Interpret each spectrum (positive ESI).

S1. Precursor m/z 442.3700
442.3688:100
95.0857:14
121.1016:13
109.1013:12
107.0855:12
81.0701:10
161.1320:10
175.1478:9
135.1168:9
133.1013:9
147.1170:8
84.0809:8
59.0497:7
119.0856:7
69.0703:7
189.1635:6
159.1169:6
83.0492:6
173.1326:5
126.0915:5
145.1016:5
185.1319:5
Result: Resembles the [M+H]+ spectrum of 22-Hydoxy-2-hopen-1-one (CC(C)(O)C1CCC2(C)C1CCC1(C)C2CCC2C3(C)C(=O)C=CC(C)(C)C3CCC21C, m/z 441.3727); the precursor differs by +N -CH. 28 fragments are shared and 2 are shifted. Formula C29H47NO2, [M+H]+. Treat the relationship as a lead only. It comes off at 250 s.
Assigned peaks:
  59.0497 C3H7O+
  69.0703 C5H9+
  81.0701 C6H9+
  84.0809 C5H10N+
  95.0857 C7H11+
  107.0855 C8H11+
  109.1013 C8H13+
  119.0856 C9H11+
  121.1016 C9H13+
  126.0915 C7H12NO+
  133.1013 C10H13+
  135.1168 C10H15+
  145.1016 C11H13+
  147.1170 C11H15+
  159.1169 C12H15+
  161.1320 C12H17+
  173.1326 C13H17+
  175.1478 C13H19+
  189.1635 C14H21+
  442.3688 precursor

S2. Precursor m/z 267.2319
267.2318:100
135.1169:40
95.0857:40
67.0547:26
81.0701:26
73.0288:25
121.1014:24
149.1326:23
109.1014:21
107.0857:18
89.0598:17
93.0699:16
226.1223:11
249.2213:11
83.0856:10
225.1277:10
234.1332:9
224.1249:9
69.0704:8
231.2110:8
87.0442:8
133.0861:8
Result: Ion formula C17H31O2+; adduct and structure open. Estimated probability 1.00. It comes off at 258 s.
Assigned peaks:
  67.0547 C5H7+
  69.0704 C5H9+
  73.0288 C3H5O2+
  81.0701 C6H9+
  83.0856 C6H11+
  87.0442 C4H7O2+
  93.0699 C7H9+
  95.0857 C7H11+
  107.0857 C8H11+
  109.1014 C8H13+
  121.1014 C9H13+
  135.1169 C10H15+
  149.1326 C11H17+
  231.2110 C17H27+
  249.2213 C17H29O+
  267.2318 precursor

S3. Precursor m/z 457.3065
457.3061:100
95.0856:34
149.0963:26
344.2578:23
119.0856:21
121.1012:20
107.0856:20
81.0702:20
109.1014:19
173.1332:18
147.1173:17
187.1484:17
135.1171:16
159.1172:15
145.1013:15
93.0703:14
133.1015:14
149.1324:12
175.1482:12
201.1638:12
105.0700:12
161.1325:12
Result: Ion C27H41N2O4+; neutral C27H40N2O4, RDBE 9; structure open. It comes off at 252 s.
Assigned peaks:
  81.0702 C6H9+
  93.0703 C7H9+
  95.0856 C7H11+
  105.0700 C8H9+
  107.0856 C8H11+
  109.1014 C8H13+
  119.0856 C9H11+
  121.1012 C9H13+
  133.1015 C10H13+
  135.1171 C10H15+
  145.1013 C11H13+
  147.1173 C11H15+
  149.0963 C10H13O+
  149.1324 C11H17+
  159.1172 C12H15+
  161.1325 C12H17+
  173.1332 C13H17+
  175.1482 C13H19+
  187.1484 C14H19+
  201.1638 C15H21+
  344.2578 C22H34NO2+
  457.3061 precursor

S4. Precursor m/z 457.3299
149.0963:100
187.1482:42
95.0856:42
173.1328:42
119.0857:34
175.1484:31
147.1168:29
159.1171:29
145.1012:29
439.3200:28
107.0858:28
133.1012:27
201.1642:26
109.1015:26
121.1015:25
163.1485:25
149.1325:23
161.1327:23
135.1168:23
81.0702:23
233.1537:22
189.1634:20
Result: Level 3: related to the [M+H-H2O]+ ion of Asiatic Acid, CC1CCC2(C(=O)O)CCC3(C)C(=CCC4C5(C)CC(O)C(O)C(C)(CO)C5CCC43C)C2C1C, with -CH2 (-14.0157 Da). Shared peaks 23, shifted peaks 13. Ion formula C29H45O4+. The link is tentative. It comes off at 255 s.
Assigned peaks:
  81.0702 C6H9+
  95.0856 C7H11+
  107.0858 C8H11+
  109.1015 C8H13+
  119.0857 C9H11+
  121.1015 C9H13+
  133.1012 C10H13+
  135.1168 C10H15+
  145.1012 C11H13+
  147.1168 C11H15+
  149.1325 C11H17+
  159.1171 C12H15+
  161.1327 C12H17+
  163.1485 C12H19+
  173.1328 C13H17+
  175.1484 C13H19+
  187.1482 C14H19+
  189.1634 C14H21+
  201.1642 C15H21+
  233.1537 C15H21O2+
  439.3200 C29H43O3+

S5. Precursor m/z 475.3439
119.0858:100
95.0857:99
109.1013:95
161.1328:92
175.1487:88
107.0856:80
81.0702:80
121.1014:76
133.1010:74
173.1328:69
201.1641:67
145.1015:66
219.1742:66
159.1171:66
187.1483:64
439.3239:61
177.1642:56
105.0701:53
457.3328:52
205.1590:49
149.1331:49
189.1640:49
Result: Ion formula C29H47O5+; adduct and structure open. Estimated probability 0.99. It comes off at 246 s.
Assigned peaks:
  81.0702 C6H9+
  95.0857 C7H11+
  105.0701 C8H9+
  107.0856 C8H11+
  109.1013 C8H13+
  119.0858 C9H11+
  121.1014 C9H13+
  133.1010 C10H13+
  145.1015 C11H13+
  149.1331 C11H17+
  159.1171 C12H15+
  161.1328 C12H17+
  173.1328 C13H17+
  175.1487 C13H19+
  177.1642 C13H21+
  187.1483 C14H19+
  189.1640 C14H21+
  201.1641 C15H21+
  205.1590 C14H21O+
  219.1742 C15H23O+
  439.3239 C29H43O3+
  457.3328 C29H45O4+

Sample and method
Sample origin: Mus musculus
Instrument: Q Exactive
Study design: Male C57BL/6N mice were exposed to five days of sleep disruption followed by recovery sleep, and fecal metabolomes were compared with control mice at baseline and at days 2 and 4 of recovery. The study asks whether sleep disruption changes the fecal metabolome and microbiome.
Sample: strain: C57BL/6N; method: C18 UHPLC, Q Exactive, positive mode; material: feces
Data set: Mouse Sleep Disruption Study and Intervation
